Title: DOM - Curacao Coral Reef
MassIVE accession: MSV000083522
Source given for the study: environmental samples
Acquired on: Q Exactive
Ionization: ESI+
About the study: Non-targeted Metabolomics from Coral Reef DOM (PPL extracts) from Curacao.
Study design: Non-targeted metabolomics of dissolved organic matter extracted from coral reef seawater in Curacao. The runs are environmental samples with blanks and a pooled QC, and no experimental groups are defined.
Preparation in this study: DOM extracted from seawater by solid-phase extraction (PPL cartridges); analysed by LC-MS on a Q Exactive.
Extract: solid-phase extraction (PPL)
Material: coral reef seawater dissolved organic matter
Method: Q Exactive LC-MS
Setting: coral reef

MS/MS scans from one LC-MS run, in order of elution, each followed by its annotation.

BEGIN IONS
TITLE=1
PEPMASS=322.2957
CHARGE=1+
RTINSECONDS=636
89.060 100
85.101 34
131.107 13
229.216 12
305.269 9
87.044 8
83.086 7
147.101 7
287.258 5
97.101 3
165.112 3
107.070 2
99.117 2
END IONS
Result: Likely formula C17H36O4 ([M+NH4]+, ion C17H40NO4+). Likely class: Organooxygen compounds.
Assigned peaks: 83.086 C6H11+; 85.101 C6H13+; 87.044 C4H7O2+; 131.107 C7H15O2+; 147.101 C7H15O3+; 229.216 C14H29O2+ (C3H11NO2 lost); 287.258 C17H35O3+ (H2O + NH3 lost); 305.269 C17H37O4+ (NH3 lost)
Possible structures for C17H36O4 [M+NH4]+ (probability): CCCCCCCCCCOCCOCCOCC(C)O (in silico) (0.16); other (0.84)

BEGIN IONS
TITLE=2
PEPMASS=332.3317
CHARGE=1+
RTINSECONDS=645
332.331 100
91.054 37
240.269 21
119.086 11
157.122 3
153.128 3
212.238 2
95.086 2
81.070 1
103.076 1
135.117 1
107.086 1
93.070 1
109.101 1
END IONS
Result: Benzyl-dimethyl-tetradecylammonium, CCCCCCCCCCCCCC[N+](C)(C)Cc1ccccc1 or a close isomer (C23H42N, [M]+). Likely class: Benzene and substituted derivatives.
Assigned peaks: 91.054 C7H7+; 95.086 C7H11+; 119.086 C9H11+; 212.238 C14H30N+; 240.269 C16H34N+ (C7H8 lost); 332.331 precursor
Possible structures for C23H42N [M]+ (probability): Benzyl-dimethyl-tetradecylammonium, CCCCCCCCCCCCCC[N+](C)(C)Cc1ccccc1 (0.47); other (0.53)

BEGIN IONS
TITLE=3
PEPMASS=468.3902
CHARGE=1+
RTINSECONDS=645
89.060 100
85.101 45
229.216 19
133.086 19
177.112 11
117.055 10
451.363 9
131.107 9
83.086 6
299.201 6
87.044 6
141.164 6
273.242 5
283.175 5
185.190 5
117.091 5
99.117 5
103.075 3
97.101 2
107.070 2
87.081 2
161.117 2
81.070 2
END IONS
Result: Likely formula C24H50O7 ([M+NH4]+, ion C24H54NO7+).
Assigned peaks: 83.086 C6H11+; 85.101 C6H13+; 87.044 C4H7O2+; 99.117 C7H15+; 117.055 C5H9O3+; 117.091 C6H13O2+; 131.107 C7H15O2+; 141.164 C10H21+; 185.190 C12H25O+; 229.216 C14H29O2+; 283.175 C12H27O7+; 451.363 C24H51O7+ (NH3 lost)

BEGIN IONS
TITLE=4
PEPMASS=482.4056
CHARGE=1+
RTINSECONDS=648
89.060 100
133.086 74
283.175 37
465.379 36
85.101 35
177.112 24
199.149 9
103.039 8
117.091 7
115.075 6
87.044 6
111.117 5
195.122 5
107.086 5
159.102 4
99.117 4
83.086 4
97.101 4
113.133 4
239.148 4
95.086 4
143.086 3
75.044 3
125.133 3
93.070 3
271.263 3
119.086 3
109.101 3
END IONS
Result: Likely formula C25H52O7 ([M+NH4]+, ion C25H56NO7+). Likely class: Organooxygen compounds.
Assigned peaks: 83.086 C6H11+; 85.101 C6H13+; 87.044 C4H7O2+; 97.101 C7H13+; 99.117 C7H15+; 103.039 C4H7O3+; 107.086 C8H11+; 111.117 C8H15+; 115.075 C6H11O2+; 117.091 C6H13O2+; 159.102 C8H15O3+; 195.122 C8H19O5+; 199.149 C15H19+; 283.175 C12H27O7+; 465.379 C25H53O7+ (NH3 lost)
Possible structures for C25H52O7 [M+NH4]+ (probability): CCCCCCCCCCCCCOCCOCCOCCOCCOCCOCCO (0.30); CC(C)CCCCCCCCCCOCCOCCOCCOCCOCCOCCO (0.09); other (0.61)

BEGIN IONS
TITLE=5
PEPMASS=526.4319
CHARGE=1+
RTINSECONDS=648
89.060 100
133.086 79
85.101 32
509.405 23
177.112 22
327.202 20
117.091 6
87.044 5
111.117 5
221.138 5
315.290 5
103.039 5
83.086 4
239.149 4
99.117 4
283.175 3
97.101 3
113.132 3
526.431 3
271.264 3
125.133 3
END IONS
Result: Likely formula C27H56O8 ([M+NH4]+, ion C27H60NO8+). Likely class: Organooxygen compounds.
Assigned peaks: 83.086 C6H11+; 85.101 C6H13+; 87.044 C4H7O2+; 103.039 C4H7O3+; 111.117 C8H15+; 117.091 C6H13O2+; 239.149 C10H23O6+; 327.202 C14H31O8+; 509.405 C27H57O8+ (NH3 lost); 526.431 precursor
Possible structures for C27H56O8 [M+NH4]+ (probability): CCCCCCCCCCCCCOCCOCCOCCOCCOCCOCCOCCO (0.19); CCCCCCCCCCCC(C)OCCOCCOCCOCCOCCOCCOCCO (in silico) (0.10); other (0.71)

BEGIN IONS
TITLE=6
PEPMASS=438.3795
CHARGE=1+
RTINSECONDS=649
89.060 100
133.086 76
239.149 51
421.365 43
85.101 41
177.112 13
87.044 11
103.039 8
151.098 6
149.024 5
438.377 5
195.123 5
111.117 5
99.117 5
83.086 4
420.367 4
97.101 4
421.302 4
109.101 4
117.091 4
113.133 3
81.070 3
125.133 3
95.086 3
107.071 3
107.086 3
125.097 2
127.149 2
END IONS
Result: Likely formula C23H48O6 ([M+NH4]+, ion C23H52NO6+).
Assigned peaks: 83.086 C6H11+; 85.101 C6H13+; 87.044 C4H7O2+; 97.101 C7H13+; 99.117 C7H15+; 103.039 C4H7O3+; 111.117 C8H15+; 195.123 C8H19O5+; 239.149 C10H23O6+; 438.377 precursor
Possible structures for C23H48O6 [M+NH4]+ (probability): 2-[2-[2-[2-(2-tridecoxyethoxy)ethoxy]ethoxy]ethoxy]ethanol, CCCCCCCCCCCCCOCCOCCOCCOCCOCCO (0.30); other (0.70)

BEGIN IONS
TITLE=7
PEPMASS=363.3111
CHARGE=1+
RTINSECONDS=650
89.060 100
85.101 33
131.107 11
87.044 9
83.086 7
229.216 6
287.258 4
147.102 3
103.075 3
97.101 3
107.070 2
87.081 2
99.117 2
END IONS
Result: Composition C20H43O5+; not identified further. Likely class: Organooxygen compounds.
Assigned peaks: 83.086 C6H11+; 85.101 C6H13+; 87.044 C4H7O2+; 131.107 C7H15O2+; 229.216 C14H29O2+; 287.258 C17H35O3+ (C3H8O2 lost)

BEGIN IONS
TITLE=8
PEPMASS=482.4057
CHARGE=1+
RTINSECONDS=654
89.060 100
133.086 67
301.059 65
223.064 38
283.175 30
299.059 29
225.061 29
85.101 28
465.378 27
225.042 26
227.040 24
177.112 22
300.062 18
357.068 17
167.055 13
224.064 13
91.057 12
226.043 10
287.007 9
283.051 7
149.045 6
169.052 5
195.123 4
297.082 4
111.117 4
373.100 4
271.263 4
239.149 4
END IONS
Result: Likely formula C25H52O7 ([M+NH4]+, ion C25H56NO7+). Likely class: Organooxygen compounds.
Assigned peaks: 85.101 C6H13+; 149.045 C5H9O5+; 167.055 C5H11O6+; 195.123 C8H19O5+; 283.175 C12H27O7+; 465.378 C25H53O7+ (NH3 lost)

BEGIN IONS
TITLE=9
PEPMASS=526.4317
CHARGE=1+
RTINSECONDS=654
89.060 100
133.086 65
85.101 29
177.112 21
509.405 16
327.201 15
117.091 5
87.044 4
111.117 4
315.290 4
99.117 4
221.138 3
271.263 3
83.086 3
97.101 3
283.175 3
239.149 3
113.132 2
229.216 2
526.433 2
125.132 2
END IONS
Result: Likely formula C27H56O8 ([M+NH4]+, ion C27H60NO8+). Likely class: Organooxygen compounds.
Assigned peaks: 85.101 C6H13+; 117.091 C6H13O2+; 327.201 C14H31O8+; 509.405 C27H57O8+ (NH3 lost); 526.433 precursor
Possible structures for C27H56O8 [M+NH4]+ (probability): CCCCCCCCCCCCCOCCOCCOCCOCCOCCOCCOCCO (0.19); CCCCCCCCCCCC(C)OCCOCCOCCOCCOCCOCCOCCO (in silico) (0.10); other (0.71)

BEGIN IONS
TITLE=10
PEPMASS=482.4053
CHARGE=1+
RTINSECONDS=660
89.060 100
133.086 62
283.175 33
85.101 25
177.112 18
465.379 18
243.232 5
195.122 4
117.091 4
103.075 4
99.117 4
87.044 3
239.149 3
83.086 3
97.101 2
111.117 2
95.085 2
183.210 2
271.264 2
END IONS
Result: Likely formula C25H52O7 ([M+NH4]+, ion C25H56NO7+).
Assigned peaks: 85.101 C6H13+; 117.091 C6H13O2+; 195.122 C8H19O5+; 243.232 C15H31O2+; 283.175 C12H27O7+; 465.379 C25H53O7+ (NH3 lost)
Possible structures for C25H52O7 [M+NH4]+ (probability): CCCCCCCCCCCCCOCCOCCOCCOCCOCCOCCO (0.30); CC(C)CCCCCCCCCCOCCOCCOCCOCCOCCOCCO (0.09); other (0.61)

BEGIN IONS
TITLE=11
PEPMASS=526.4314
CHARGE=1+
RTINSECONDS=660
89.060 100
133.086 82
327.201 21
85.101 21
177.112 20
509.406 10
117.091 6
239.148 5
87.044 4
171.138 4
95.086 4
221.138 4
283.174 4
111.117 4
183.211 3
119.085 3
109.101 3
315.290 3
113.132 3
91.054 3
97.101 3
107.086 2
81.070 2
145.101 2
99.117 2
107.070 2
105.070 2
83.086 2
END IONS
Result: Likely formula C27H56O8 ([M+NH4]+, ion C27H60NO8+). Likely class: Organooxygen compounds.
Assigned peaks: 85.101 C6H13+; 87.044 C4H7O2+; 117.091 C6H13O2+; 171.138 C10H19O2+; 327.201 C14H31O8+; 509.406 C27H57O8+ (NH3 lost)
Possible structures for C27H56O8 [M+NH4]+ (probability): CCCCCCCCCCCCCOCCOCCOCCOCCOCCOCCOCCO (0.19); CCCCCCCCCCCC(C)OCCOCCOCCOCCOCCOCCOCCO (in silico) (0.10); other (0.71)

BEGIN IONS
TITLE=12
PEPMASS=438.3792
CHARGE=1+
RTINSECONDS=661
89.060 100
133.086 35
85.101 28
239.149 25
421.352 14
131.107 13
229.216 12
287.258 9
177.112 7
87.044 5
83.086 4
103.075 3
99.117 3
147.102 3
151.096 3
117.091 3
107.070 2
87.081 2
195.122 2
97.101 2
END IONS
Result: Likely formula C23H48O6 ([M+NH4]+, ion C23H52NO6+).
Assigned peaks: 85.101 C6H13+; 87.044 C4H7O2+; 131.107 C7H15O2+; 229.216 C14H29O2+; 239.149 C10H23O6+; 421.352 C23H49O6+ (NH3 lost)
Possible structures for C23H48O6 [M+NH4]+ (probability): 2-[2-[2-[2-(2-tridecoxyethoxy)ethoxy]ethoxy]ethoxy]ethanol, CCCCCCCCCCCCCOCCOCCOCCOCCOCCO (0.30); other (0.70)

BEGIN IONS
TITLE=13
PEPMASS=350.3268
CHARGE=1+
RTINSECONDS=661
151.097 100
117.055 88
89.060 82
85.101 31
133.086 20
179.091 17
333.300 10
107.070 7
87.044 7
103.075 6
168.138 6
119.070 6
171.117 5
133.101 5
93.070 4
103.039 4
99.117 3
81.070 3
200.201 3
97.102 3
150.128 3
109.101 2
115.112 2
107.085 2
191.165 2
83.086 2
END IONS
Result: Likely formula C19H40O4 ([M+NH4]+, ion C19H44NO4+). Likely class: Organooxygen compounds.
Assigned peaks: 85.101 C6H13+; 87.044 C4H7O2+; 93.070 C7H9+; 103.075 C5H11O2+; 107.070 C4H11O3+; 117.055 C5H9O3+; 119.070 C5H11O3+; 133.101 C10H13+; 151.097 C6H15O4+; 168.138 C10H18NO+; 333.300 C19H41O4+ (NH3 lost)
Possible structures for C19H40O4 [M+NH4]+ (probability): 2-[2-(2-tridecoxyethoxy)ethoxy]ethanol, CCCCCCCCCCCCCOCCOCCOCCO (0.48); other (0.52)

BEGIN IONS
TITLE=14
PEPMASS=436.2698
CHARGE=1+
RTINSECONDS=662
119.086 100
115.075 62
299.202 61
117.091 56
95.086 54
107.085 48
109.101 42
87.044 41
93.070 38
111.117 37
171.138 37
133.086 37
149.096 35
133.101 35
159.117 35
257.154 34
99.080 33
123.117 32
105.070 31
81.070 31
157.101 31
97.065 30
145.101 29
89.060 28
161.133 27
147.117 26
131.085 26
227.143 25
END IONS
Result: Likely formula C24H34O6 ([M+NH4]+, ion C24H38NO6+).
Assigned peaks: 81.070 C6H9+; 87.044 C4H7O2+; 93.070 C7H9+; 95.086 C7H11+; 97.065 C6H9O+; 99.080 C6H11O+; 105.070 C8H9+; 107.085 C8H11+; 109.101 C8H13+; 111.117 C8H15+; 115.075 C6H11O2+; 117.091 C6H13O2+; 119.086 C9H11+; 123.117 C9H15+; 131.085 C10H11+; 133.101 C10H13+; 145.101 C11H13+; 147.117 C11H15+; 149.096 C10H13O+; 157.101 C12H13+; 159.117 C12H15+; 161.133 C12H17+; 171.138 C10H19O2+; 227.143 C16H19O+; 257.154 C17H21O2+

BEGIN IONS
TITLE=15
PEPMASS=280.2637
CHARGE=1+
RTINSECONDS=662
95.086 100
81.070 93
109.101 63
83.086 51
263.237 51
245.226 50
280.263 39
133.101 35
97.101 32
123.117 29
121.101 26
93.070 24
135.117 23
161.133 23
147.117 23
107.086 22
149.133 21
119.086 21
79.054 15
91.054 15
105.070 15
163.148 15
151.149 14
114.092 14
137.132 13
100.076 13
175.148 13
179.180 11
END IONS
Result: Composition C18H34NO+; not identified further. Likely class: Fatty Acyls.
Assigned peaks: 79.054 C6H7+; 81.070 C6H9+; 83.086 C6H11+; 91.054 C7H7+; 93.070 C7H9+; 95.086 C7H11+; 97.101 C7H13+; 100.076 C5H10NO+; 105.070 C8H9+; 107.086 C8H11+; 109.101 C8H13+; 114.092 C6H12NO+; 119.086 C9H11+; 121.101 C9H13+; 123.117 C9H15+; 133.101 C10H13+; 135.117 C10H15+; 137.132 C10H17+; 147.117 C11H15+; 149.133 C11H17+; 151.149 C11H19+; 163.148 C12H19+; 179.180 C13H23+; 245.226 C18H29+ (H2O + NH3 lost); 263.237 C18H31O+ (NH3 lost); 280.263 precursor

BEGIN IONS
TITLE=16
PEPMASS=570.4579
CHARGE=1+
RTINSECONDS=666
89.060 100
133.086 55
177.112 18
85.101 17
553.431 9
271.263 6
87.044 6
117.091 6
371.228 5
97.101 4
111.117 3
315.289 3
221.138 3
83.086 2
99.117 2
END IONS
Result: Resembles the [M+NH4]+ spectrum of Polidocanol (CCCCCCCCCCCCOCCOCCOCCOCCOCCOCCOCCOCCOCCO, m/z 600.4681); the precursor differs by -CH2O. So [M+NH4]+ of C29H60O9. The formula is firmer than the structure.
Assigned peaks: 83.086 C6H11+; 85.101 C6H13+; 87.044 C4H7O2+; 89.060 C4H9O2+; 97.101 C7H13+; 99.117 C7H15+; 111.117 C8H15+; 117.091 C6H13O2+; 133.086 C6H13O3+; 177.112 C8H17O4+; 221.138 C10H21O5+; 271.263 C17H35O2+; 371.228 C16H35O9+; 553.431 C29H61O9+ (NH3 lost)

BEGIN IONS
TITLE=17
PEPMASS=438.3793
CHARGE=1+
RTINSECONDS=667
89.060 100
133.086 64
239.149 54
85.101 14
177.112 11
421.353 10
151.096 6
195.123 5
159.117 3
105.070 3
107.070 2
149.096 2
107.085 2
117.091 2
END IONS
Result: Likely formula C23H48O6 ([M+NH4]+, ion C23H52NO6+). Likely class: Organooxygen compounds.
Assigned peaks: 85.101 C6H13+; 151.096 C6H15O4+; 195.123 C8H19O5+; 239.149 C10H23O6+; 421.353 C23H49O6+ (NH3 lost)
Possible structures for C23H48O6 [M+NH4]+ (probability): 2-[2-[2-[2-(2-tridecoxyethoxy)ethoxy]ethoxy]ethoxy]ethanol, CCCCCCCCCCCCCOCCOCCOCCOCCOCCO (0.30); other (0.70)

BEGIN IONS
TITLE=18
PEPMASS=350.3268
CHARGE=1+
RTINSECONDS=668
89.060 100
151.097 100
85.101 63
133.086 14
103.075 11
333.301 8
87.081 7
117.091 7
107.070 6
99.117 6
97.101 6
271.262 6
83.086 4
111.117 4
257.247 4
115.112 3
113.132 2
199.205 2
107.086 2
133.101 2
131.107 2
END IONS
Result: Likely formula C19H40O4 ([M+NH4]+, ion C19H44NO4+). Likely class: Organooxygen compounds.
Assigned peaks: 83.086 C6H11+; 85.101 C6H13+; 87.081 C5H11O+; 97.101 C7H13+; 99.117 C7H15+; 103.075 C5H11O2+; 107.070 C4H11O3+; 111.117 C8H15+; 117.091 C6H13O2+; 151.097 C6H15O4+; 257.247 C16H33O2+ (C3H11NO2 lost); 271.262 C17H35O2+ (C2H9NO2 lost); 333.301 C19H41O4+ (NH3 lost)
Possible structures for C19H40O4 [M+NH4]+ (probability): 2-[2-(2-tridecoxyethoxy)ethoxy]ethanol, CCCCCCCCCCCCCOCCOCCOCCO (0.46); 2-[2-[2-(11-methyldodecoxy)ethoxy]ethoxy]ethanol, CC(C)CCCCCCCCCCOCCOCCOCCO (0.05); CCCCCCCCCCCCOCCCOCCOCCO (in silico) (0.03); other (0.46)

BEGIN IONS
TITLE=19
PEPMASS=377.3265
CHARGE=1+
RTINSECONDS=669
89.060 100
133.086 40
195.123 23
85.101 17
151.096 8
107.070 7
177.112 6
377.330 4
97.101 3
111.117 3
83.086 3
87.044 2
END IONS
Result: Composition C21H45O5+; not identified further. Likely class: Organooxygen compounds.
Assigned peaks: 85.101 C6H13+; 107.070 C4H11O3+; 151.096 C6H15O4+; 195.123 C8H19O5+; 377.330 precursor

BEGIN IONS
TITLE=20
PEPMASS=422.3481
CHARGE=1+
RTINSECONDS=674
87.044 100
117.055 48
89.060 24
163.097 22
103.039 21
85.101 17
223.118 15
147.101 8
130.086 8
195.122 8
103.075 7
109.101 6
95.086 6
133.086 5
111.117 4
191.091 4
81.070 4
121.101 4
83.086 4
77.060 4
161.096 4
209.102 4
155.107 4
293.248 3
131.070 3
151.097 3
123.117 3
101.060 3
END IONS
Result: Likely formula C22H44O6 ([M+NH4]+, ion C22H48NO6+).
Assigned peaks: 77.060 C3H9O2+; 81.070 C6H9+; 83.086 C6H11+; 85.101 C6H13+; 87.044 C4H7O2+; 95.086 C7H11+; 103.039 C4H7O3+; 103.075 C5H11O2+; 109.101 C8H13+; 111.117 C8H15+; 117.055 C5H9O3+; 121.101 C9H13+; 147.101 C7H15O3+; 163.097 C7H15O4+; 191.091 C8H15O5+; 195.122 C8H19O5+; 223.118 C9H19O6+
Possible structures for C22H44O6 [M+NH4]+ (probability): methyl 2-[2-[2-(2-tridecoxyethoxy)ethoxy]ethoxy]acetate, CCCCCCCCCCCCCOCCOCCOCCOCC(=O)OC (0.14); methyl 3-[2-[2-(2-dodecoxyethoxy)ethoxy]ethoxy]propanoate, CCCCCCCCCCCCOCCOCCOCCOCCC(=O)OC (0.05); other (0.81)
